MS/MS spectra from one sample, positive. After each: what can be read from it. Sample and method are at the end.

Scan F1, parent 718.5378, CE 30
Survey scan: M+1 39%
81.0697 / 6 C6H9+, 83.0854 / 5 C6H11+, 85.1011 / 4, 95.0853 / 9 C7H11+, 97.1010 / 5 C7H13+, 109.1010 / 5 C8H13+, 111.1165 / 3, 121.1009 / 4, 123.1166 / 4, 135.1167 / 3, 137.1323 / 2, 237.2213 / 3, 280.2632 / 2, 577.5184 / 100 C37H69O4+, 578.5219 / 11
What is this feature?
PE 34:1, C39H76NO8P, [M+H]+; phosphatidylethanolamine by its class-specific fragments. Eluted at 14.2 min.

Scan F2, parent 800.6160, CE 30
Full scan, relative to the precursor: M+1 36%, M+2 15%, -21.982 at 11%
86.0963 / 3, 184.0733 / 100 C5H15NO4P+
What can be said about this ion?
The ion is C45H87NO8P+. Estimated probability 1.00. Eluted at 14.2 min.

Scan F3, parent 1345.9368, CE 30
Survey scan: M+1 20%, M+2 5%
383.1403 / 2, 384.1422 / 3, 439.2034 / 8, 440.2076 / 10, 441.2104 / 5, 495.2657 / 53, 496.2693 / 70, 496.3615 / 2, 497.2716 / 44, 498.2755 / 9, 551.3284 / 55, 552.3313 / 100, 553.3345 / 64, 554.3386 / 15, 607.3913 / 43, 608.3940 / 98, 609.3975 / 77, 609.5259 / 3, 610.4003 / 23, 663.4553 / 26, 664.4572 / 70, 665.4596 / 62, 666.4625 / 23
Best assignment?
No annotation. Eluted at 14.2 min.

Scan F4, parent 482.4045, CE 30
89.0596 / 100, 107.9025 / 21, 133.0861 / 58, 177.1122 / 29, 283.1740 / 34 C12H27O7+, 403.4072 / 21
What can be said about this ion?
Likely formula C25H52O7 ([M+NH4]+, ion C25H56NO7+). Class: Organooxygen compounds. Estimated probability 0.92. Eluted at 14.2 min.
Structure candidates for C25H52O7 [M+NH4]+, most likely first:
- 0.28 CCCCCCCCCCCCCOCCOCCOCCOCCOCCOCCO
- 0.06 CCCCCCCCCCCC(C)OCCOCCOCCOCCOCCOCCO (in silico)
- 0.66 other

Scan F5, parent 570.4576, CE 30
89.0594 / 100 C4H9O2+, 89.1033 / 18, 114.0416 / 26, 122.0476 / 22, 133.0856 / 100 C6H13O3+, 177.1122 / 48 C8H17O4+, 216.9185 / 21, 371.2322 / 27
Annotation?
Likely formula C29H60O9 ([M+NH4]+, ion C29H64NO9+). Estimated probability 0.92. Eluted at 14.2 min.
Structure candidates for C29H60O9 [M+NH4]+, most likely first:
- 0.26 CCCCCCCCCCCC(C)OCCOCCOCCOCCOCCOCCOCCOCCO
- 0.14 CCCCCCCCCCCCCOCCOCCOCCOCCOCCOCCOCCOCCO
- 0.04 CCCCCCCCCCC(CC)OCCOCCOCCOCCOCCOCCOCCOCCO (in silico)
- 0.03 CCCCCCC(CCCCCC)OCCOCCOCCOCCOCCOCCOCCOCCO (in silico)
- 0.53 other

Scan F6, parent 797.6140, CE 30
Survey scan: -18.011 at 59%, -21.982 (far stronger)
86.0964 / 14 C5H12N+, 127.9199 / 5, 132.1385 / 13 C7H18NO+, 146.9820 / 8 C2H5NaO4P+, 184.0725 / 31, 614.5478 / 100, 615.5521 / 8, 738.5406 / 91 C40H78NNaO7P+, 739.5455 / 11, 797.6248 / 12
What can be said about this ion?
Likely formula C43H87N2O7P ([M+Na]+, ion C43H87N2NaO7P+). Estimated probability 0.96. Eluted at 14.2 min.

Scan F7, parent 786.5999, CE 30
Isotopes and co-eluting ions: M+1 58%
86.0962 / 2, 184.0733 / 100 C5H15NO4P+
Annotation?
The ion is C44H85NO8P+. Estimated probability 1.00. Eluted at 14.2 min.

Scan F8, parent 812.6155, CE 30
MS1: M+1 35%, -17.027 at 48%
86.0962 / 3, 184.0731 / 100 C5H15NO4P+
What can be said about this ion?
Lipid PC 38:3 (C46H86NO8P, [M+H]+); chains and positions are not fixed. Estimated probability 0.96. Eluted at 14.2 min.

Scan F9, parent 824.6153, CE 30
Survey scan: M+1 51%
184.0731 / 100 C5H15NO4P+, 824.6154 / 2 C47H87NO8P+ (precursor)
What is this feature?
Likely formula C47H86NO8P ([M+H]+, ion C47H87NO8P+). Class: Glycerophospholipids. Estimated probability 0.99. Eluted at 14.2 min.

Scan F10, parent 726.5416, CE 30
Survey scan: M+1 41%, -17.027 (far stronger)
81.0698 / 10 C6H9+, 93.0698 / 4 C7H9+, 95.0854 / 12 C7H11+, 107.0854 / 8 C8H11+, 109.1009 / 6 C8H13+, 121.1021 / 4, 133.1001 / 3, 135.1168 / 4 C10H15+, 144.0046 / 3, 266.8864 / 3, 294.3156 / 8 C20H40N+, 307.2980 / 7, 335.2579 / 100 C21H35O3+, 336.2596 / 6, 392.2926 / 19 C20H43NO4P+, 520.5116 / 3
Which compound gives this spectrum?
The ion is C41H77NO7P+. Class: Glycerophospholipids. Estimated probability 0.98. Eluted at 14.2 min.

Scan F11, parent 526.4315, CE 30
89.0593 / 99, 118.0266 / 19, 133.0861 / 100, 177.1109 / 21, 178.8085 / 22, 319.8976 / 23, 327.2017 / 30 C14H31O8+, 389.7547 / 24
Annotation?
Likely formula C27H56O8 ([M+NH4]+, ion C27H60NO8+). Estimated probability 0.95. Eluted at 14.2 min.
Structure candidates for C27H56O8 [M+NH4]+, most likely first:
- 0.19 CCCCCCCCCCCCCOCCOCCOCCOCCOCCOCCOCCO
- 0.10 CCCCCCCCCCCC(C)OCCOCCOCCOCCOCCOCCOCCO (in silico)
- 0.71 other

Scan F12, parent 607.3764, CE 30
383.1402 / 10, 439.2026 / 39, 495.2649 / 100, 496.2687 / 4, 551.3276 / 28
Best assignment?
Unassigned. Eluted at 14.2 min.

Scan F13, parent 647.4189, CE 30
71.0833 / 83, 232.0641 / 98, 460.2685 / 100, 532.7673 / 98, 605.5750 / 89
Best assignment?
No annotation. Eluted at 14.2 min.

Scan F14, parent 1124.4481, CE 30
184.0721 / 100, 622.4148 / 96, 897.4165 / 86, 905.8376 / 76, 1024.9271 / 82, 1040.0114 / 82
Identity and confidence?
Unassigned. Eluted at 14.2 min.

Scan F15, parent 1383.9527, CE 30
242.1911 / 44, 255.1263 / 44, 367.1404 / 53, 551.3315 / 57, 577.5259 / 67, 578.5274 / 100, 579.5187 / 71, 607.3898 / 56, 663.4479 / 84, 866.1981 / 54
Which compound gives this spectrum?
No annotation. Eluted at 14.2 min.

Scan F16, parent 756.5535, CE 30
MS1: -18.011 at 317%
81.0695 / 6 C6H9+, 93.0698 / 7 C7H9+, 94.0648 / 33 C6H8N+, 109.1010 / 7 C8H13+, 121.1020 / 10, 123.1159 / 6 C9H15+, 135.1179 / 9, 184.0731 / 16 C5H15NO4P+, 563.6384 / 7, 615.5333 / 100 C40H71O4+, 616.5376 / 7
Identity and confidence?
The ion is C42H79NO8P+. Class: Glycerophospholipids. Estimated probability 1.00. Eluted at 14.2 min.

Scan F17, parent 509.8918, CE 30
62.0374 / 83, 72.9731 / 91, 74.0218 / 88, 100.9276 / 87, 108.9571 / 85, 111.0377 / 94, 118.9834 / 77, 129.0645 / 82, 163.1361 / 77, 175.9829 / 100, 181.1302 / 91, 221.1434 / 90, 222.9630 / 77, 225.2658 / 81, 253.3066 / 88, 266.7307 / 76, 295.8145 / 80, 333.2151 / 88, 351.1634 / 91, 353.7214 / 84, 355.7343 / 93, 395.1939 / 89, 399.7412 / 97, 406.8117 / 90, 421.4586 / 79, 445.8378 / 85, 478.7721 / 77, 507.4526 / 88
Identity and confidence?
Unknown. Eluted at 14.3 min.

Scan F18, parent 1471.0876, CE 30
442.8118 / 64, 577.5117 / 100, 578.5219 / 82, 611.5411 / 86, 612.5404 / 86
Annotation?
No confident match or formula. Eluted at 14.3 min.

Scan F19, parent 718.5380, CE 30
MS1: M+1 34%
81.0697 / 6 C6H9+, 83.0853 / 4 C6H11+, 85.1010 / 2, 95.0853 / 8 C7H11+, 97.1009 / 5 C7H13+, 109.1008 / 6 C8H13+, 121.1008 / 3, 123.1165 / 4, 135.1167 / 4, 137.1322 / 2, 253.2515 / 4, 294.2779 / 3, 325.2737 / 2, 577.5183 / 100 C37H69O4+, 578.5220 / 11
Best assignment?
Level 3: PE 34:1 | C39H76NO8P | [M+H]+. Only the total of carbons and double bonds is known. Eluted at 14.3 min.

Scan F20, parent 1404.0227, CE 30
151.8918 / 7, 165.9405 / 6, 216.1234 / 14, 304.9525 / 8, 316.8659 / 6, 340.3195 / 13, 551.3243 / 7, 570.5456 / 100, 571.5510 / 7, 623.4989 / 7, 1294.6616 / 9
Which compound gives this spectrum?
Unassigned. Eluted at 14.3 min.

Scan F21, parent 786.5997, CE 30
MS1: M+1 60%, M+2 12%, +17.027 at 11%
86.0962 / 3, 124.0864 / 4, 184.0731 / 100 C5H15NO4P+, 185.0763 / 2
What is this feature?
Fragments are those of a phosphatidylcholine. Mass fits PC 36:2, C44H84NO8P, as [M+H]+. Eluted at 14.3 min.

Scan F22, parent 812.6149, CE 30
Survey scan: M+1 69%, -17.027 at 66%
86.0963 / 2, 184.0732 / 100 C5H15NO4P+
Best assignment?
Likely formula C46H86NO8P ([M+H]+, ion C46H87NO8P+). Estimated probability 0.97. Eluted at 14.3 min.

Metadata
Source: Caenorhabditis elegans
Instrument: Thermo Orbitrap ID-X Tribrid
Run details: method: positive mode lipidomics, C18; genotype: osm-8(dr170) mutant; material: whole worms (day 1 adults); time: day 1 adult; medium: NGM plates with OP50, 51 mM NaCl; sample source: C.Elegans tissue
Dataset: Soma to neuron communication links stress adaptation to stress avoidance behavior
